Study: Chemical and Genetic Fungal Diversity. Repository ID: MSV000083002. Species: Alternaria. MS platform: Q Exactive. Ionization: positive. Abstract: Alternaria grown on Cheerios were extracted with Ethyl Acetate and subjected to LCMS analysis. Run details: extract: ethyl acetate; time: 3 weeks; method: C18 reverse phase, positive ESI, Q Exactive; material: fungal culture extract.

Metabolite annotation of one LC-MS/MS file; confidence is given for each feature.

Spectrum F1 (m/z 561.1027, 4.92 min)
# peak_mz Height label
203.070 18 C12H11O3+
313.035 9 C16H9O7+
341.029 34 C17H9O8+
453.100 8
465.060 10
469.094 9
479.077 7 C28H15O8+ (CH6O4 lost)
482.062 31 C27H14O9+•
483.068 11
497.087 100 C28H17O9+ (CH2O2 + H2O lost)
498.090 17
499.103 9 C28H19O9+ (CH2O3 lost)
500.072 16
501.081 20 C27H17O10+ (C2H4O2 lost)
507.071 7 C29H15O9+ (3 H2O lost)
510.058 8
515.097 32 C28H19O10+ (CH2O2 lost)
525.082 60 C29H17O10+ (2 H2O lost)
526.085 11
543.090 35
544.093 7
561.102 28 C29H21O12+ precursor
Annotation: C29H21O12+; most likely C29H20O12 as [M+H]+. No structure assigned. (p = 0.95)

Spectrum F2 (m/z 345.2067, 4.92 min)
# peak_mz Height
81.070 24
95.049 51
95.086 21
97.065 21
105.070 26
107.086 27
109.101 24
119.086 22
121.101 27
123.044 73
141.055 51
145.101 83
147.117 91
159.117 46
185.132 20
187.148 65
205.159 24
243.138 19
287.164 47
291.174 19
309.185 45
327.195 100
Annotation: Unassigned.

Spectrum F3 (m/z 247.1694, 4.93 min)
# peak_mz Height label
81.070 5 C6H9+
93.070 10 C7H9+
95.086 9 C7H11+
99.044 76 C5H7O2+
105.070 8 C8H9+
107.086 6 C8H11+
109.101 26 C8H13+
119.086 26 C9H11+
131.086 7 C10H11+
133.101 10 C10H13+
139.075 11 C8H11O2+
145.101 44 C11H13+
159.117 17 C12H15+ (C4H8O2 lost)
165.091 39 C10H13O2+ (C6H10 lost)
177.091 5 C11H13O2+ (C5H10 lost)
185.133 6 C14H17+ (C2H6O2 lost)
187.148 73 C14H19+ (C2H4O2 lost)
188.152 6
191.107 20 C12H15O2+ (C4H8 lost)
201.164 10 C15H21+ (CH2O2 lost)
229.159 6 C16H21O+ (H2O lost)
247.169 100 C16H23O2+ precursor
Annotation: Ion formula C16H23O2+; adduct and structure open. (p = 1.00)

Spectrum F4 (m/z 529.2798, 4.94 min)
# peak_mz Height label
67.054 7 C5H7+
85.065 17 C5H9O+
95.049 10 C6H7O+
95.086 5 C7H11+
105.070 5 C8H9+
113.060 17 C6H9O2+
123.080 7 C8H11O+
143.086 5 C11H11+
157.101 15 C12H13+
159.117 14 C12H15+
161.096 5 C11H13O+
173.096 6 C12H13O+
265.159 34 C19H21O+
283.169 5 C19H23O2+
295.205 14 C21H27O+
349.216 7 C24H29O2+
389.247 5 C27H33O2+
407.258 24 C27H35O3+
453.227 15 C27H33O6+ (C3H8O2 lost)
485.289 8 C29H41O6+ (CO2 lost)
511.269 22 C30H39O7+ (H2O lost)
529.279 100 C30H41O8+ precursor
Annotation: Ion formula C30H41O8+; adduct and structure open. (p = 0.97)

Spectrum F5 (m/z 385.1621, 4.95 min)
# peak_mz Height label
81.070 3 C6H9+
93.070 3
95.086 4 C7H11+
107.086 5 C8H11+
109.101 3 C8H13+
119.086 3 C9H11+
121.101 3 C9H13+
133.101 3
135.117 4 C10H15+
147.117 3 C11H15+
149.132 3
203.104 23 C11H16NaO2+
205.047 78 C9H10NaO4+
206.051 5
213.127 3
215.179 3 C16H23+
231.138 4 C15H19O2+
245.151 5 C14H22NaO2+
297.146 3
349.253 5
367.263 12
385.160 100 C20H26NaO6+ precursor
Annotation: C20H26NaO6+; most likely C20H26O6 as [M+Na]+. No structure assigned. (p = 0.96)

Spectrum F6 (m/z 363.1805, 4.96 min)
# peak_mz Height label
95.049 13 C6H7O+
119.086 16 C9H11+
121.101 18 C9H13+
123.044 100 C7H7O2+
145.101 17 C11H13+
161.096 33 C11H13O+
163.112 28 C11H15O+
175.112 13 C12H15O+
179.107 24 C11H15O2+
181.122 25 C11H17O2+
225.128 22 C16H17O+
239.143 28 C17H19O+
243.138 19 C16H19O2+
249.127 14 C18H17O+
257.154 42 C17H21O2+
267.138 42 C18H19O2+ (C2H8O4 lost)
285.149 61 C18H21O3+ (C2H6O3 lost)
303.159 46 C18H23O4+ (C2H4O2 lost)
321.170 17 C18H25O5+ (C2H2O lost)
327.195 15
345.206 19
363.180 29 C20H27O6+ precursor
Annotation: C20H27O6+; most likely C20H26O6 as [M+H]+. No structure assigned. (p = 0.95)

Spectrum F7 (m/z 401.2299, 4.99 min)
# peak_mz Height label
81.070 1
93.070 1
95.086 1
105.070 1
107.086 1
109.101 1
145.101 1
177.052 5 C8H10NaO3+
193.047 1
196.097 1
201.164 2
245.151 4 C14H22NaO2+
246.155 7
247.167 62 C14H24NaO2+
248.170 6
261.146 1
401.230 100 C22H34NaO5+ precursor
Annotation: C22H34NaO5+; most likely C22H34O5 as [M+Na]+. No structure assigned. Class: Prenol lipids. (p = 0.97).
Structure candidates for C22H34O5 [M+Na]+, most likely first: Tricycloalternarene 7b, COC1CCC2=C(CC3C(C(C)CCC(O)C(C)(C)O)=CCC3(C)O2)C1=O, p=0.09; Tricycloalternarene 7a, COC1CCC(=O)C2=C1OC1(C)CC=C(C(C)CCC(O)C(C)(C)O)C1C2, p=0.07; none of these, p=0.84

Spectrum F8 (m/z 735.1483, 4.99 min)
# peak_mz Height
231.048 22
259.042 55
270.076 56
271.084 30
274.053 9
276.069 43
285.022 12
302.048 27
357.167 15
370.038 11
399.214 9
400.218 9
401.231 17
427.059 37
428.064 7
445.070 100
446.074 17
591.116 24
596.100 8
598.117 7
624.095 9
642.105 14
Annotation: Not annotated.

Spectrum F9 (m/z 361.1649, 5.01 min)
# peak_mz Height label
79.054 12 C6H7+
95.049 6 C6H7O+
105.070 8 C8H9+
107.086 20 C8H11+
109.101 5 C8H13+
123.044 7 C7H7O2+
127.039 13 C6H7O3+
133.101 20 C10H13+
145.101 6 C11H13+
147.117 5 C11H15+
153.018 52 C7H5O4+
155.034 54 C7H7O4+
171.029 12 C7H7O5+
181.050 8 C9H9O4+
187.148 6 C14H19+
189.164 5 C14H21+
246.089 12 C14H14O4+•
283.133 8 C18H19O3+ (C2H6O3 lost)
301.143 100 C18H21O4+ (C2H4O2 lost)
302.147 12
343.227 6
361.164 22 C20H25O6+ precursor
Annotation: C20H25O6+; most likely C20H24O6 as [M+H]+. No structure assigned. (p = 0.94)

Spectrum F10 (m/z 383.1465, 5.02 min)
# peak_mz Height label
216.039 4
243.135 1
323.125 45 C18H20NaO4+ (C2H4O2 lost)
324.129 5
383.146 100 C20H24NaO6+ precursor
Annotation: C20H24NaO6+; most likely C20H24O6 as [M+Na]+. No structure assigned. (p = 0.94)

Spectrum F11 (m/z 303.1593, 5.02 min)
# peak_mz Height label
97.028 12 C5H5O2+
105.070 5 C8H9+
107.086 6 C8H11+
113.060 33 C6H9O2+
123.044 6 C7H7O2+
131.086 6 C10H11+
133.101 9 C10H13+
145.101 5 C11H13+
147.117 4 C11H15+
149.060 5 C9H9O2+
159.117 5 C12H15+
161.060 12 C10H9O2+
173.133 14 C13H17+
175.075 8 C11H11O2+
201.091 37 C13H13O2+
215.107 4
215.143 4 C15H19O+ (C3H4O3 lost)
231.065 11 C13H11O4+ (C5H12 lost)
243.138 100 C16H19O2+ (C2H4O2 lost)
244.141 11
262.079 5
303.159 39 C18H23O4+ precursor
Annotation: Ion formula C18H23O4+; adduct and structure open. (p = 0.97)

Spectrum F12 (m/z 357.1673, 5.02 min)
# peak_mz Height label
62.060 13
67.054 5 C5H7+
69.070 5 C5H9+
81.070 11 C6H9+
93.070 5 C7H9+
95.086 10 C7H11+
97.065 5 C6H9O+
107.086 6 C8H11+
109.101 11 C8H13+
121.101 6 C9H13+
123.044 8 C7H7O2+
123.117 4 C9H15+
135.117 7 C10H15+
151.039 7 C8H7O3+
167.034 14 C8H7O4+
177.052 43 C8H10NaO3+
203.104 35 C11H16NaO2+
219.102 4 C13H15O3+
322.274 11
339.196 5
340.284 4
357.167 100 C19H26NaO5+ precursor
Annotation: C19H26NaO5+; most likely C19H26O5 as [M+Na]+. No structure assigned. (p = 0.97)

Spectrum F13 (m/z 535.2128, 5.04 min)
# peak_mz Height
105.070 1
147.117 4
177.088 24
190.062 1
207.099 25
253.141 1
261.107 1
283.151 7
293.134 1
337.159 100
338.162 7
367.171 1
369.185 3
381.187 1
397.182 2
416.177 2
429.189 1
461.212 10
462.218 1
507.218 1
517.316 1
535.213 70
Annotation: Unassigned.

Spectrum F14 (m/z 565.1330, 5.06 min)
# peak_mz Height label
243.065 25 C14H11O4+
244.069 4
259.061 4
271.060 10 C15H11O5+
272.067 10
273.076 6 C15H13O5+
455.113 8 C27H19O7+
457.130 4
470.100 6
483.107 6 C28H19O8+ (CH6O4 lost)
485.123 100 C28H21O8+ (CH4O4 lost)
486.128 16
487.102 4
499.045 4
501.119 7 C28H21O9+ (CH2O2 + H2O lost)
511.108 4
529.113 41 C29H21O10+ (2 H2O lost)
530.117 7
547.123 4 C29H23O11+ (H2O lost)
547.361 5
550.100 4
565.125 23
Annotation: C29H25O12+; most likely C29H24O12 as [M+H]+. No structure assigned. (p = 0.99).
Structure candidates for C29H24O12 [M+H]+, most likely first: COc1cc(O)c(C(=O)O)c(-c2c(C)cc(O)c(O)c2-c2c(O)c(O)cc(C)c2-c2cc(O)cc(O)c2C(=O)O)c1 (in silico), p=0.13; none of these, p=0.87

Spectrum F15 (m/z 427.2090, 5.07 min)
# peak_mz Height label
81.070 3 C6H9+
85.065 11 C5H9O+
95.086 4 C7H11+
113.060 7 C6H9O2+
121.065 4 C8H9O+
157.101 4 C12H13+
227.142 4 C14H20NaO+
229.159 4 C16H21O+
249.164 7 C19H21+
267.175 16 C19H23O+
285.185 5 C19H25O2+
287.162 81 C16H24NaO3+
288.165 9
313.071 7
313.216 3 C21H29O2+
367.188 4 C21H28NaO4+ (C2H4O2 lost)
387.214 7
391.263 7
409.273 24
410.102 5
410.277 4
427.209 100 C23H32NaO6+ precursor
Annotation: C23H32NaO6+; most likely C23H32O6 as [M+Na]+. No structure assigned. (p = 0.93)

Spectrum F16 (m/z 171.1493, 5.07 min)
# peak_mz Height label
55.055 4 C4H7+
57.070 4 C4H9+
69.070 4 C5H9+
72.044 32 C3H6NO+ (C6H13N lost)
81.070 3 C6H9+ (C3H10N2O lost)
83.086 9 C6H11+ (C3H8N2O lost)
84.044 6 C4H6NO+ (C5H13N lost)
89.071 61 C3H9N2O+ (C6H10 lost)
100.112 3 C6H14N+ (C3H5NO lost)
102.019 3
107.086 3 C8H11+ (CH8N2O lost)
109.101 4 C8H13+ (CH6N2O lost)
111.080 3 C7H11O+ (C2H8N2 lost)
125.060 4
125.096 3 C8H13O+ (CH6N2 lost)
130.050 12
130.967 4
135.081 3
148.018 4
148.977 11
153.091 5
171.149 100 C9H19N2O+ precursor
Annotation: C9H19N2O+; most likely C9H18N2O as [M+H]+. No structure assigned. (p = 0.93).
Structure candidates for C9H18N2O [M+H]+, most likely first: 3-Cyclohexyl-1,1-dimethylurea, CN(C)C(=O)NC1CCCCC1, p=0.14; none of these, p=0.86

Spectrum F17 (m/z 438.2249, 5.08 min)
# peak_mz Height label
81.070 1
95.086 1
99.081 1
109.101 1
121.065 2 C8H9O+
121.101 1
139.112 1
149.060 1 C9H9O2+
210.037 4 C7H9NNaO5+
255.065 1 C15H11O4+
269.188 1
273.076 6 C15H13O5+
281.154 1
373.199 1
394.199 22 C22H29NNaO4+ (C2H4O lost)
395.202 3
401.194 2
402.196 1
419.204 6
420.208 3
421.128 1
438.225 100 C24H33NNaO5+ precursor
Annotation: C24H33NNaO5+; most likely C24H33NO5 as [M+Na]+. No structure assigned. (p = 0.91)

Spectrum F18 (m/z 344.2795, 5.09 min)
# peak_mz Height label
81.070 6 C6H9+
85.101 8 C6H13+
88.039 30 C3H6NO2+
95.086 7 C7H11+
109.101 11 C8H13+
113.096 10 C7H13O+
145.101 9 C11H13+
147.117 6 C11H15+
187.148 12 C14H19+
240.232 37 C15H30NO+
241.216 8 C15H29O2+
241.236 9
280.264 100 C18H34NO+ (CH2O2 + H2O lost)
281.269 11
282.279 11 C18H36NO+ (CH2O3 lost)
298.274 49 C18H36NO2+ (CH2O2 lost)
299.277 6
303.158 7
326.269 43 C19H36NO3+ (H2O lost)
327.196 8
327.272 6
344.279 61 C19H38NO4+ precursor
Annotation: Ion formula C19H38NO4+; adduct and structure open. (p = 1.00)

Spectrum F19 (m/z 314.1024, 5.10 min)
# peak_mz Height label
71.086 1
81.070 2
87.044 1
95.086 2
99.080 1
107.086 1
121.101 1
141.128 1
149.060 6 C9H9O2+
185.083 2
236.164 4
254.175 3
255.065 2
273.076 3
277.217 2
281.069 2
287.070 4
295.228 3
296.092 100 C17H14NO4+ (H2O lost)
297.095 9
314.102 46 C17H16NO5+ precursor
Annotation: C17H16NO5+; most likely C17H15NO5 as [M+H]+. No structure assigned. (p = 0.83)

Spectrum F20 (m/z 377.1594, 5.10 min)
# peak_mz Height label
79.054 3
88.039 3
95.049 5 C6H7O+
107.086 6 C8H11+
133.101 7 C10H13+
145.101 3 C11H13+
171.029 3
179.034 10 C9H7O4+
187.148 3
197.045 11 C9H9O5+
205.050 73 C11H9O4+
206.053 6
223.060 31 C11H11O5+
224.063 2
255.138 5 C17H19O2+
281.117 2
299.128 18 C18H19O4+ (C2H6O3 lost)
317.138 14 C18H21O5+ (C2H4O2 lost)
335.149 3 C18H23O6+ (C2H2O lost)
359.148 12 C20H23O6+ (H2O lost)
359.219 4
377.159 100 C20H25O7+ precursor
Annotation: Ion formula C20H25O7+; adduct and structure open. (p = 0.99)

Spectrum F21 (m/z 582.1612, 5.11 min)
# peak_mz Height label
219.066 1
243.065 19 C14H11O4+
244.069 2
258.053 1
259.060 3
271.060 9 C15H11O5+
272.068 7
273.075 5 C15H13O5+
442.104 2
455.113 5 C27H19O7+
457.129 4
470.100 4
473.124 1
483.108 6 C28H19O8+ (CH9NO4 lost)
485.123 100 C28H21O8+ (CH7NO4 lost)
486.128 16
487.102 3
501.118 5 C28H21O9+ (CH7NO3 lost)
511.102 3
529.113 65 C29H21O10+ (2 H2O + NH3 lost)
530.116 11
547.124 3
Annotation: C29H28NO12+; most likely C29H24O12 as [M+NH4]+. No structure assigned. (p = 0.98)

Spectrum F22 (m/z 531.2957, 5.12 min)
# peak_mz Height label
67.054 16 C5H7+
85.065 38 C5H9O+
95.049 19 C6H7O+
97.065 14 C6H9O+
105.070 13 C8H9+
109.065 15 C7H9O+
113.060 39 C6H9O2+
121.065 16 C8H9O+
123.080 22 C8H11O+
249.164 11 C19H21+
267.174 52 C19H23O+
297.221 38 C21H29O+
351.231 16
391.263 19 C27H35O2+
409.274 47 C27H37O3+
427.284 12 C27H39O4+
455.243 26 C27H35O6+ (C3H8O2 lost)
485.120 11
487.131 17
513.121 13
513.286 46 C30H41O7+ (H2O lost)
531.297 100 C30H43O8+ precursor
Annotation: Ion formula C30H43O8+; adduct and structure open. (p = 0.98)

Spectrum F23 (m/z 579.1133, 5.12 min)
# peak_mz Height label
163.075 5 C10H11O2+
191.070 18 C11H11O3+
193.050 5 C10H9O4+
219.065 56 C12H11O4+
220.070 5
259.061 7 C14H11O5+
287.055 7 C15H11O6+
311.055 9 C17H11O6+
315.050 9 C16H11O7+
325.034 7 C17H9O7+
355.045 12 C18H11O8+
361.056 7 C17H13O9+
453.098 6 C27H17O7+
471.108 5 C27H19O8+
481.092 8 C28H17O8+ (CH6O5 lost)
497.087 19 C28H17O9+ (CH6O4 lost)
499.103 11 C28H19O9+ (CH4O4 lost)
515.098 9 C28H19O10+ (CH2O2 + H2O lost)
525.082 6 C29H17O10+ (3 H2O lost)
543.092 19 C29H19O11+ (2 H2O lost)
561.100 6
579.113 100 C29H23O13+ precursor
Annotation: Ion formula C29H23O13+; adduct and structure open. (p = 0.93)

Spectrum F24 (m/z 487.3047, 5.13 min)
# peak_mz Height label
107.086 7 C8H11+
123.080 9 C8H11O+
145.101 6 C11H13+
149.132 7 C11H17+
201.164 14 C15H21+
203.143 12 C14H19O+
219.174 31 C15H23O+
229.159 9 C16H21O+
295.205 11 C21H27O+
313.216 88 C21H29O2+
314.220 10
341.211 41 C22H29O3+
342.214 5
359.221 9 C22H31O4+
390.071 6
391.263 25 C27H35O2+ (C2H8O4 lost)
409.273 100 C27H37O3+ (C2H6O3 lost)
410.277 14
427.284 19 C27H39O4+ (C2H4O2 lost)
446.134 5
469.296 24 C29H41O5+ (H2O lost)
487.306 46 C29H43O6+ precursor
Annotation: Ion formula C29H43O6+; adduct and structure open. (p = 1.00)

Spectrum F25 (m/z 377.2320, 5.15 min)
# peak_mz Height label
95.049 37 C6H7O+
121.101 30 C9H13+
123.044 43 C7H7O2+
133.101 21 C10H13+
145.101 28 C11H13+
147.117 27 C11H15+
155.070 30 C8H11O3+
187.148 29 C14H19+
197.045 24 C9H9O5+
205.050 100 C11H9O4+
205.159 22 C14H21O+
223.060 68 C11H11O5+
225.128 19
235.132 18 C14H19O3+
257.154 18 C17H21O2+
299.128 23
301.180 18 C19H25O3+ (C3H8O2 lost)
309.185 17 C21H25O2+ (CH8O3 lost)
317.138 26
341.211 30 C22H29O3+ (2 H2O lost)
359.222 41 C22H31O4+ (H2O lost)
377.231 49 C22H33O5+ precursor
Annotation: Ion formula C22H33O5+; adduct and structure open. (p = 1.00)
